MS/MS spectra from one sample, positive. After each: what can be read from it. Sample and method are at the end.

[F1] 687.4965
79.0543 / 6 "C6H7+"
81.0700 / 29 "C6H9+"
83.0855 / 11 "C6H11+"
85.1013 / 9 "C6H13+"
91.0542 / 2
93.0699 / 6 "C7H9+"
95.0854 / 34 "C7H11+"
97.1011 / 5 "C7H13+"
105.0699 / 2
109.1011 / 18 "C8H13+"
112.9996 / 2
121.1010 / 3
123.1167 / 8 "C9H15+"
133.1010 / 4 "C10H13+"
135.1167 / 2
147.1166 / 3
161.1323 / 2
169.0260 / 11 "C4H10O5P+"
239.2368 / 4 "C16H31O+"
263.2360 / 6 "C18H31O+"
313.2743 / 5 "C19H37O3+"
575.5031 / 100 "C37H67O4+"
Result: C38H72O8P+; most likely C38H71O8P as [M+H]+. No structure assigned. Eluted at 328 s.
Structure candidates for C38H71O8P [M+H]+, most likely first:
CCCCCC=CCC=CCCCCCCCC(=O)OC(COC(=O)CCCCCCCCCCCCCCC)COP(=O)(O)OC: 30%
CCCCCC=CCC=CCCCCCCCC(=O)OCC(COP(=O)(O)OC)OC(=O)CCCCCCCCCCCCCCC (in silico): 5%
not listed: 65%

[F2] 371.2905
95.0853 / 7 "C7H11+"
109.1011 / 9 "C8H13+"
119.0854 / 4 "C9H11+"
121.1010 / 7 "C9H13+"
136.1120 / 42 "C9H14N+"
137.0961 / 15 "C9H13O+"
155.1066 / 33 "C9H15O2+"
164.1071 / 26 "C10H14NO+"
182.1175 / 85 "C10H16NO2+"
200.1280 / 100 "C10H18NO3+"
242.1384 / 10 "C12H20NO4+"
312.2528 / 12 "C18H34NO3+ (loss of C2H5NO)"
Result: Composition C20H39N2O4+; not identified further. Class: Fatty Acyls. Eluted at 329 s.

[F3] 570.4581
85.1012 / 5 "C6H13+"
87.0440 / 4 "C4H7O2+"
89.0597 / 100 "C4H9O2+"
133.0858 / 75 "C6H13O3+"
177.1122 / 21 "C8H17O4+"
283.1757 / 4 "C12H27O7+"
327.2010 / 5 "C14H31O8+"
371.2276 / 28 "C16H35O9+"
447.3466 / 4
Result: C29H64NO9+; most likely C29H60O9 as [M+NH4]+. No structure assigned. Class: Organooxygen compounds. Eluted at 332 s.
Structure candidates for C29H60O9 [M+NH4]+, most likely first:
CCCCCCCCCCCC(C)OCCOCCOCCOCCOCCOCCOCCOCCO: 26%
CCCCCCCCCCCCCOCCOCCOCCOCCOCCOCCOCCOCCO: 14%
CCCCCCCCCCC(CC)OCCOCCOCCOCCOCCOCCOCCOCCO (in silico): 4%
CCCCCCC(CCCCCC)OCCOCCOCCOCCOCCOCCOCCOCCO (in silico): 3%
not listed: 53%

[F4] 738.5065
81.0700 / 13 "C6H9+"
85.1010 / 3
93.0699 / 2
95.0854 / 15 "C7H11+"
109.1011 / 6 "C8H13+"
120.9660 / 94
145.9974 / 4
164.0083 / 100 "C2H8NNaO4P+"
337.2731 / 2
439.2242 / 5
575.5043 / 25 "C37H67O4+"
597.4852 / 63 "C37H66NaO4+"
695.4631 / 27 "C37H69NaO8P+ (loss of C2H5N)"
738.5056 / 32 "precursor"
Result: C39H74NNaO8P+; most likely C39H74NO8P as [M+Na]+. No structure assigned. Class: Glycerophospholipids. Eluted at 334 s.

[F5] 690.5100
79.0544 / 5 "C6H7+"
81.0701 / 28 "C6H9+"
83.0856 / 12 "C6H11+"
85.1011 / 9 "C6H13+"
93.0700 / 5 "C7H9+"
95.0854 / 38 "C7H11+"
97.1011 / 9 "C7H13+"
107.0852 / 3
109.1010 / 15 "C8H13+"
121.1011 / 10 "C9H13+"
123.1163 / 10 "C9H15+"
135.1163 / 3
137.1320 / 4 "C10H17+"
138.9118 / 2
155.0104 / 9 "C3H8O5P+"
207.0255 / 2
239.2364 / 3
253.7567 / 2
293.1050 / 2
313.2742 / 3
445.6561 / 3
474.0520 / 3
502.7838 / 3
538.2446 / 2
549.4880 / 66 "C35H65O4+"
575.4113 / 4
575.5036 / 100
Result: PE 32:1, C37H72NO8P, [M+H]+; phosphatidylethanolamine by its class-specific fragments. Eluted at 335 s.

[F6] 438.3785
85.1011 / 10 "C6H13+"
89.0597 / 100
133.0858 / 68
151.0965 / 5 "C6H15O4+"
177.1122 / 11
195.1218 / 4 "C8H19O5+"
239.1487 / 55 "C10H23O6+"
421.3546 / 11
Result: C23H52NO6+; most likely C23H48O6 as [M+NH4]+. No structure assigned. Class: Organooxygen compounds. Eluted at 335 s.
Structure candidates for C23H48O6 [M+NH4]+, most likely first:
2-[2-[2-[2-(2-tridecoxyethoxy)ethoxy]ethoxy]ethoxy]ethanol, CCCCCCCCCCCCCOCCOCCOCCOCCOCCO: 30%
not listed: 70%

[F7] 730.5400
81.0699 / 7 "C6H9+"
86.0965 / 11 "C5H12N+"
95.0855 / 6 "C7H11+"
109.1010 / 2
121.1010 / 2
125.0000 / 5 "C2H6O4P+"
184.0732 / 100 "C5H15NO4P+"
575.5043 / 3
589.5171 / 2
601.5178 / 22 "C39H69O4+"
Result: phosphatidylcholine; PC 32:2; C40H76NO8P; [M+H]+. Only the total of carbons and double bonds is known. Eluted at 337 s.

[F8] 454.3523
83.0856 / 3
125.1327 / 8 "C9H17+"
133.0858 / 8
135.1168 / 26 "C10H15+"
149.1322 / 6 "C11H17+"
163.1482 / 4
177.1637 / 38 "C13H21+"
189.1636 / 17 "C14H21+"
203.1792 / 4
259.2417 / 100 "C19H31+"
331.2639 / 7
Result: Composition C26H48NO5+; not identified further. Class: Prenol lipids. Eluted at 343 s.

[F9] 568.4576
81.0701 / 14 "C6H9+"
84.0808 / 4
95.0854 / 2
102.0914 / 31 "C5H12NO+"
123.1166 / 29 "C9H15+"
128.1068 / 2
311.2937 / 52 "C20H39O2+"
368.3526 / 100 "C23H46NO2+"
568.4578 / 53 "precursor"
Result: C33H62NO6+; most likely C33H61NO6 as [M+H]+. No structure assigned. Class: Fatty Acyls. Eluted at 344 s.
Structure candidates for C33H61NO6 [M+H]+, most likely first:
CCCCCCCCCCCCCCCCCC(=O)OCCN1C(C)(C)CC(OC(=O)CCC(=O)O)CC1(C)C (in silico): 22%
not listed: 78%

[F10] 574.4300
141.0542 / 6 "C7H9O3+"
149.9736 / 4
151.0751 / 24 "C9H11O2+"
169.0495 / 31 "C8H9O4+"
169.0853 / 8 "C9H13O3+"
195.0648 / 28 "C10H11O4+"
197.0812 / 30 "C10H13O4+"
223.0602 / 27 "C11H11O5+"
241.0704 / 100 "C11H13O6+"
297.1330 / 21 "C15H21O6+"
359.3236 / 6
404.3957 / 6
444.4435 / 6
Result: C31H60NO8+; most likely C31H56O8 as [M+NH4]+. No structure assigned. Eluted at 351 s.

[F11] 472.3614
79.0545 / 2
81.0700 / 3
125.0596 / 16 "C7H9O2+"
135.0443 / 7 "C8H7O2+"
153.0545 / 54 "C8H9O3+"
171.0652 / 100 "C8H11O4+"
195.0657 / 3
283.1898 / 5 "C16H27O4+"
447.3455 / 3
Result: C26H50NO6+; most likely C26H46O6 as [M+NH4]+. No structure assigned. Eluted at 354 s.

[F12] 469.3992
109.1011 / 4
121.1014 / 8 "C9H13+"
136.1121 / 31 "C9H14N+"
137.0962 / 9 "C9H13O+"
150.0917 / 9 "C9H12NO+"
155.1067 / 16 "C9H15O2+"
164.1065 / 15 "C10H14NO+"
168.1022 / 11 "C9H14NO2+"
182.1174 / 32 "C10H16NO2+"
192.1019 / 6 "C11H14NO2+"
200.1280 / 8 "C10H18NO3+"
202.1652 / 2
210.1123 / 67 "C11H16NO3+"
228.1229 / 100 "C11H18NO4+"
369.3588 / 2
447.3472 / 3
Result: Formula only (level 4): C27H52N2O4, [M+H]+. Eluted at 356 s.

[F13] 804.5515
79.0542 / 2
81.0700 / 14 "C6H9+"
83.0854 / 2
86.0965 / 45 "C5H12N+"
93.0697 / 4 "C7H9+"
95.0856 / 9 "C7H11+"
107.0854 / 4
109.1010 / 4 "C8H13+"
146.9816 / 100 "C2H5NaO4P+"
465.2342 / 2
599.5021 / 11
621.4852 / 69
745.4785 / 39 "C41H71NaO8P+ (loss of C3H9N)"
804.5512 / 29 "precursor"
Result: Composition C44H80NNaO8P+; not identified further. Eluted at 372 s.

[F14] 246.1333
86.0604 / 2
87.0440 / 100 "C4H7O2+"
101.0597 / 62 "C5H9O2+"
130.0859 / 3
172.0968 / 54 "C8H14NO3+ (loss of C3H6O2)"
186.1122 / 32 "C9H16NO3+ (loss of C2H4O2)"
Result: C11H20NO5+; most likely C11H19NO5 as [M+H]+. No structure assigned. Eluted at 386 s.
Structure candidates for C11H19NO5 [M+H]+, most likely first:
CCC(=O)OCCN(CCOC(C)=O)C(C)=O (in silico): 14%
CCC(=O)N(CCOC(C)=O)CCOC(C)=O (in silico): 5%
not listed: 81%

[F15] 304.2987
80.0495 / 6 "C5H6N+"
91.0540 / 22 "C7H7+"
212.2370 / 15 "C14H30N+ (loss of C7H8)"
304.2987 / 100 "precursor"
Result: Composition C21H38N+; not identified further. Class: Benzene and substituted derivatives. Eluted at 389 s.

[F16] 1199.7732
203.1426 / 11 "C14H19O+"
219.1745 / 100 "C15H23O+ (*Cc1cc(C(C)(C)C)c(O)c(C(C)(C)C)c1)"
921.5908 / 2
1199.7740 / 55 "precursor"
Result: [M+Na]+ of C73H108O12: Antioxidant 1010, CC(C)(C)c1cc(CCC(=O)OCC(COC(=O)CCc2cc(C(C)(C)C)c(O)c(C(C)(C)C)c2)(COC(=O)CCc2cc(C(C)(C)C)c(O)c(C(C)(C)C)c2)COC(=O)CCc2cc(C(C)(C)C)c(O)c(C(C)(C)C)c2)cc(C(C)(C)C)c1O. Eluted at 399 s.
Structure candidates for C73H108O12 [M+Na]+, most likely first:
Antioxidant 1010, CC(C)(C)c1cc(CCC(=O)OCC(COC(=O)CCc2cc(C(C)(C)C)c(O)c(C(C)(C)C)c2)(COC(=O)CCc2cc(C(C)(C)C)c(O)c(C(C)(C)C)c2)COC(=O)CCc2cc(C(C)(C)C)c(O)c(C(C)(C)C)c2)cc(C(C)(C)C)c1O: 94%
not listed: 6%

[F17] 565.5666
281.2945 / 28 "C18H37N2+"
282.2785 / 100 "C18H36NO+"
299.3048 / 19 "C18H39N2O+"
309.3256 / 31 "C20H41N2+"
310.3096 / 99 "C20H40NO+"
327.3364 / 21 "C20H43N2O+"
565.5665 / 15 "precursor"
Result: Composition C36H73N2O2+; not identified further. Class: Fatty Acyls. Eluted at 420 s.

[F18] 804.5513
81.0699 / 13 "C6H9+"
83.0856 / 3
86.0964 / 42 "C5H12N+"
93.0698 / 3
95.0856 / 11 "C7H11+"
107.0853 / 2
109.1012 / 5 "C8H13+"
133.1009 / 3
146.9817 / 100 "C2H5NaO4P+"
465.2355 / 6
599.5014 / 12
621.4858 / 79
745.4786 / 40 "C41H71NaO8P+ (loss of C3H9N)"
804.5517 / 31 "precursor"
Result: Composition C44H80NNaO8P+; not identified further. Class: Glycerophospholipids. Eluted at 432 s.

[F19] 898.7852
79.0545 / 11 "C6H7+"
81.0699 / 50 "C6H9+"
83.0857 / 10 "C6H11+"
91.0541 / 7 "C7H7+"
93.0699 / 15 "C7H9+"
95.0855 / 44 "C7H11+"
97.1011 / 10 "C7H13+"
107.0853 / 12 "C8H11+"
109.1012 / 23 "C8H13+"
111.1165 / 3
121.1010 / 14 "C9H13+"
123.1171 / 12 "C9H15+"
133.1013 / 4
135.1169 / 14 "C10H15+"
137.1322 / 2
147.1168 / 4
149.1327 / 6 "C11H17+"
161.1326 / 3
163.1483 / 3
175.1477 / 2
245.2263 / 2
261.2213 / 3
263.2373 / 9 "C18H31O+"
265.2528 / 2
339.2887 / 3
599.5040 / 52 "C39H67O4+"
600.5034 / 3
601.5186 / 100 "C39H69O4+"
Result: [M+NH4]+ of TG 54:5, C57H100O6 (rule-based lipid annotation). Sum composition; the individual chains are not resolved. Eluted at 448 s.

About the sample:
Instrument: Q-Exactive
Run details: run type: blank
Project: Corn Time Laps II
